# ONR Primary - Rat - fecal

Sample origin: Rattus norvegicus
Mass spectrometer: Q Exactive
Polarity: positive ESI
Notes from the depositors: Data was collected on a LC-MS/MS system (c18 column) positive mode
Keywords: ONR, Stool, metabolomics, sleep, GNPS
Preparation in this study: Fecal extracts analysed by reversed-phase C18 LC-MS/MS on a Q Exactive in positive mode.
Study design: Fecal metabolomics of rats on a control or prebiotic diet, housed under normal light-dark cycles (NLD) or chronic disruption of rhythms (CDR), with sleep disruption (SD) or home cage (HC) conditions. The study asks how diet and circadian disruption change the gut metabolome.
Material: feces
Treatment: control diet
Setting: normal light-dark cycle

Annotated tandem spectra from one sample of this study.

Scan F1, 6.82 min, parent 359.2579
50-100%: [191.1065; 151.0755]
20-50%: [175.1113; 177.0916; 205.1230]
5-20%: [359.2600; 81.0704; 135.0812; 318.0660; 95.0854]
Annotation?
Composition C23H35O3+; not identified further.
Assigned peaks: 359.2600 = C23H35O3+ (precursor); 205.1230 = C13H17O2+; 191.1065 = C12H15O2+; 177.0916 = C11H13O2+; 175.1113 = C12H15O+; 151.0755 = C9H11O2+; 135.0812 = C9H11O+; 95.0854 = C7H11+; 81.0704 = C6H9+

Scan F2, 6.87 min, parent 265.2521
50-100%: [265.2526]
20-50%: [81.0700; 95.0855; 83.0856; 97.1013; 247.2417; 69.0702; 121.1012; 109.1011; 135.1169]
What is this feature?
FA 18:1, C18H34O2, [M+H-H2O]+ (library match). Compound class: fatty acid.
Assigned peaks: 265.2526 = C18H33O+ (precursor); 247.2417 = C18H31+; 135.1169 = C10H15+; 121.1012 = C9H13+; 109.1011 = C8H13+; 97.1013 = C7H13+; 95.0855 = C7H11+; 83.0856 = C6H11+; 81.0700 = C6H9+; 69.0702 = C5H9+

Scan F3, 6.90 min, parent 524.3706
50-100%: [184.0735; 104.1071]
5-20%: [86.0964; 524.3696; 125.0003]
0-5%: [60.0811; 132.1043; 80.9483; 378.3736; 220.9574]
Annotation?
Level 3: LPC 18:0 | C26H54NO7P | [M+H]+.
Assigned peaks: 524.3696 = C26H55NO7P+ (precursor); 184.0735 = C5H15NO4P+; 125.0003 = C2H6O4P+; 104.1071 = C5H14NO+; 86.0964 = C5H12N+; 60.0811 = C3H10N+

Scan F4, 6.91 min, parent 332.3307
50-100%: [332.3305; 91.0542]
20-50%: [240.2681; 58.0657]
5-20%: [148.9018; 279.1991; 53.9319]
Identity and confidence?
Composition C23H42N+; not identified further. Class: Benzene and substituted derivatives.
Assigned peaks: 332.3305 = C23H42N+ (precursor); 240.2681 = C16H34N+; 91.0542 = C7H7+; 58.0657 = C3H8N+

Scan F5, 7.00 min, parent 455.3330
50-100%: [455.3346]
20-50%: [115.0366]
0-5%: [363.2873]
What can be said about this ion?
Composition C24H48NaO6+; not identified further. Class: Fatty Acyls.
Assigned peaks: 455.3346 = C24H48NaO6+ (precursor); 363.2873 = C21H40NaO3+; 115.0366 = C3H8NaO3+

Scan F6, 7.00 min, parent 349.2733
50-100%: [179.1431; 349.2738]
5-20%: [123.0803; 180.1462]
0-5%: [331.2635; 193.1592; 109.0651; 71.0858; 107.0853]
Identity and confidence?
Composition C22H37O3+; not identified further.
Assigned peaks: 349.2738 = C22H37O3+ (precursor); 331.2635 = C22H35O2+; 193.1592 = C13H21O+; 179.1431 = C12H19O+; 123.0803 = C8H11O+; 109.0651 = C7H9O+

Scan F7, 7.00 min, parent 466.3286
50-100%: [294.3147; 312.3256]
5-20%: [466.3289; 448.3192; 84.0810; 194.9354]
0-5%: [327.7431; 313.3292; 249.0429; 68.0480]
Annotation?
C23H49NO6P+; most likely C23H48NO6P as [M+H]+. No structure assigned. Class: Glycerophospholipids.
Assigned peaks: 466.3289 = C23H49NO6P+ (precursor); 448.3192 = C23H47NO5P+; 312.3256 = C20H42NO+; 294.3147 = C20H40N+; 84.0810 = C5H10N+

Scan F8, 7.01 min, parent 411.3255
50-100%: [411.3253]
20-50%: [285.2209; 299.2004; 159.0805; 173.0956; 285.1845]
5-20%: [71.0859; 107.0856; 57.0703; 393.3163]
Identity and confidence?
Composition C28H43O2+; not identified further.
Assigned peaks: 411.3253 = C28H43O2+ (precursor); 393.3163 = C28H41O+; 299.2004 = C20H27O2+; 285.2209 = C20H29O+; 285.1845 = C19H25O2+; 173.0956 = C12H13O+; 159.0805 = C11H11O+; 107.0856 = C8H11+; 71.0859 = C5H11+; 57.0703 = C4H9+

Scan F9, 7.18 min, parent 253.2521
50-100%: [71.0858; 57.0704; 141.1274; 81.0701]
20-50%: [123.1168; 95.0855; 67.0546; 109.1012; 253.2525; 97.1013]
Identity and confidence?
Composition C17H33O+; not identified further. Class: Fatty Acyls.
Assigned peaks: 253.2525 = C17H33O+ (precursor); 141.1274 = C9H17O+; 123.1168 = C9H15+; 109.1012 = C8H13+; 97.1013 = C7H13+; 95.0855 = C7H11+; 81.0701 = C6H9+; 71.0858 = C5H11+; 67.0546 = C5H7+; 57.0704 = C4H9+

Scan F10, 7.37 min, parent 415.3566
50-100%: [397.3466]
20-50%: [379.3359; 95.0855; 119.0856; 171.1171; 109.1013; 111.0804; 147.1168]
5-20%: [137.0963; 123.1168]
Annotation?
C28H47O2+; most likely C28H46O2 as [M+H]+. No structure assigned. Class: Steroids and steroid derivatives.
Assigned peaks: 397.3466 = C28H45O+; 379.3359 = C28H43+; 171.1171 = C13H15+; 147.1168 = C11H15+; 137.0963 = C9H13O+; 123.1168 = C9H15+; 119.0856 = C9H11+; 111.0804 = C7H11O+; 109.1013 = C8H13+; 95.0855 = C7H11+

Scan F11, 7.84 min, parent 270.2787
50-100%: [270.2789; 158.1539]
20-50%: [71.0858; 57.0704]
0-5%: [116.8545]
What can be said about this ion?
C17H36NO+; most likely C17H35NO as [M+H]+. No structure assigned.
Assigned peaks: 270.2789 = C17H36NO+ (precursor); 158.1539 = C9H20NO+; 71.0858 = C5H11+; 57.0704 = C4H9+
Possible structures for C17H35NO [M+H]+ (probability): N,N-bis(2-ethylhexyl)formamide, CCCCC(CC)CN(C=O)CC(CC)CCCC, p=0.28; N,N-dioctylformamide, CCCCCCCCN(C=O)CCCCCCCC, p=0.06; N-octylnonanamide, CCCCCCCCNC(=O)CCCCCCCC, p=0.04; not listed, p=0.62

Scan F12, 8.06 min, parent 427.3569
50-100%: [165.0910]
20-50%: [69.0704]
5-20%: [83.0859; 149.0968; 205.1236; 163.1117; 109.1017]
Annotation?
Composition C29H47O2+; not identified further. Class: Prenol lipids.
Assigned peaks: 165.0910 = C10H13O2+; 163.1117 = C11H15O+; 149.0968 = C10H13O+; 109.1017 = C8H13+; 83.0859 = C6H11+; 69.0704 = C5H9+

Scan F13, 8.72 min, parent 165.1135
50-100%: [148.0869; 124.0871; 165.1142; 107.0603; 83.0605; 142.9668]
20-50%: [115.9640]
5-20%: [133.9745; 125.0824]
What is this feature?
Composition C8H13N4+; not identified further.
Assigned peaks: 165.1142 = C8H13N4+ (precursor); 148.0869 = C8H10N3+; 125.0824 = C5H9N4+; 124.0871 = C6H10N3+; 107.0603 = C6H7N2+; 83.0605 = C4H7N2+

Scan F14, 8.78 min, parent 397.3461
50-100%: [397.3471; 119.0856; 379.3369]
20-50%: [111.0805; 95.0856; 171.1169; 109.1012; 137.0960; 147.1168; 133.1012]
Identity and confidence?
Composition C28H45O+; not identified further. Class: Steroids and steroid derivatives.
Assigned peaks: 397.3471 = C28H45O+ (precursor); 379.3369 = C28H43+; 171.1169 = C13H15+; 147.1168 = C11H15+; 137.0960 = C9H13O+; 133.1012 = C10H13+; 119.0856 = C9H11+; 111.0805 = C7H11O+; 109.1012 = C8H13+; 95.0856 = C7H11+

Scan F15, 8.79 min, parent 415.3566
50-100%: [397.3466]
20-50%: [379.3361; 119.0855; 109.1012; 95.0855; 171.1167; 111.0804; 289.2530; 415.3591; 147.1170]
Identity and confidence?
C28H47O2+; most likely C28H46O2 as [M+H]+. No structure assigned. Class: Steroids and steroid derivatives.
Assigned peaks: 415.3591 = C28H47O2+ (precursor); 397.3466 = C28H45O+; 379.3361 = C28H43+; 289.2530 = C20H33O+; 171.1167 = C13H15+; 147.1170 = C11H15+; 119.0855 = C9H11+; 111.0804 = C7H11O+; 109.1012 = C8H13+; 95.0855 = C7H11+

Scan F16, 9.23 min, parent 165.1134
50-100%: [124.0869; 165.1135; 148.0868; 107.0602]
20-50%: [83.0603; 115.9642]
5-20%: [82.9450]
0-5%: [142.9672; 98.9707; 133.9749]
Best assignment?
Composition C8H13N4+; not identified further.
Assigned peaks: 165.1135 = C8H13N4+ (precursor); 148.0868 = C8H10N3+; 124.0869 = C6H10N3+; 107.0602 = C6H7N2+; 83.0603 = C4H7N2+

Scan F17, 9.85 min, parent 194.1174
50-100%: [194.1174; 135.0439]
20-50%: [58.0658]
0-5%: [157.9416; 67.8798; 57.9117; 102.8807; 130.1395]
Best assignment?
C11H16NO2+; most likely C11H15NO2 as [M+H]+. No structure assigned.
Assigned peaks: 194.1174 = C11H16NO2+ (precursor); 135.0439 = C8H7O2+; 58.0658 = C3H8N+
Possible structures for C11H15NO2 [M+H]+ (probability): 1,3-Benzodioxolylbutanamine, CCC(N)Cc1ccc2c(c1)OCO2, p=0.17; 3-[[ethyl(methyl)amino]methyl]benzoic acid, CCN(C)Cc1cccc(C(=O)O)c1, p=0.03; not listed, p=0.80

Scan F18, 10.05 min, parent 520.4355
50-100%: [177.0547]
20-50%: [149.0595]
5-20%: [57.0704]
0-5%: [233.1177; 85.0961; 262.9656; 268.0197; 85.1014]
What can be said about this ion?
C32H58NO4+; most likely C32H54O4 as [M+NH4]+. No structure assigned.
Assigned peaks: 233.1177 = C14H17O3+; 177.0547 = C10H9O3+; 149.0595 = C9H9O2+; 57.0704 = C4H9+

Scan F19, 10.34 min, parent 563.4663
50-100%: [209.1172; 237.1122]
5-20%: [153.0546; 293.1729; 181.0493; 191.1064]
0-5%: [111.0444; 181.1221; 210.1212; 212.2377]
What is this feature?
Composition C35H63O5+; not identified further.
Assigned peaks: 237.1122 = C13H17O4+; 209.1172 = C12H17O3+; 191.1064 = C12H15O2+; 181.0493 = C9H9O4+; 153.0546 = C8H9O3+

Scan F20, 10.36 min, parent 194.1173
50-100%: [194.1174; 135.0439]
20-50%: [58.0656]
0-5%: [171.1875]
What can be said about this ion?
C11H16NO2+; most likely C11H15NO2 as [M+H]+. No structure assigned.
Assigned peaks: 194.1174 = C11H16NO2+ (precursor); 135.0439 = C8H7O2+; 58.0656 = C3H8N+
Possible structures for C11H15NO2 [M+H]+ (probability): 1,3-Benzodioxolylbutanamine, CCC(N)Cc1ccc2c(c1)OCO2, p=0.12; 3-[[ethyl(methyl)amino]methyl]benzoic acid, CCN(C)Cc1cccc(C(=O)O)c1, p=0.06; CNC(C)Cc1cccc(C(=O)O)c1 (in silico), p=0.06; not listed, p=0.76

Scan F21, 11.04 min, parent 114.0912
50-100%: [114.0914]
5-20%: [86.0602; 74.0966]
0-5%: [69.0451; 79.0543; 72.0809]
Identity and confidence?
C6H12NO+; most likely C6H11NO as [M+H]+. No structure assigned.
Assigned peaks: 114.0914 = C6H12NO+ (precursor); 86.0602 = C4H8NO+; 79.0543 = C6H7+; 72.0809 = C4H10N+
Possible structures for C6H11NO [M+H]+ (probability): 1-[(Z)-ethylideneamino]-2-methylprop-1-en-1-ol, CC=NC(O)=C(C)C, p=0.11; 1-Ethyl-2-pyrrolidinone, CCN1CCCC1=O, p=0.05; not listed, p=0.84

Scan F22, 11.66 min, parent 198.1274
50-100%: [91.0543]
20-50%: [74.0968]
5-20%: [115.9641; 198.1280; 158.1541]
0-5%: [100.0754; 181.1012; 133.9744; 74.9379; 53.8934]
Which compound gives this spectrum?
Composition C14H16N+; not identified further. Class: Benzene and substituted derivatives.
Assigned peaks: 198.1280 = C14H16N+ (precursor); 91.0543 = C7H7+

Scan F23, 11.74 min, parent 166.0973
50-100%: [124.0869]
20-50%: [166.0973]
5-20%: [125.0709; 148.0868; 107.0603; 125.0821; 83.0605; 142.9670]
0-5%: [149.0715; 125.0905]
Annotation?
Composition C8H12N3O+; not identified further.
Assigned peaks: 166.0973 = C8H12N3O+ (precursor); 149.0715 = C8H9N2O+; 148.0868 = C8H10N3+; 125.0709 = C6H9N2O+; 124.0869 = C6H10N3+; 107.0603 = C6H7N2+; 83.0605 = C4H7N2+

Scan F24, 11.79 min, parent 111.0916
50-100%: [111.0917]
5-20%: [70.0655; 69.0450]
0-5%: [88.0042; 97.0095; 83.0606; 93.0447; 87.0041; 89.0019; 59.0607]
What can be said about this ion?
Composition C6H11N2+; not identified further.
Assigned peaks: 111.0917 = C6H11N2+ (precursor); 83.0606 = C4H7N2+; 70.0655 = C4H8N+; 69.0450 = C3H5N2+; 59.0607 = C2H7N2+
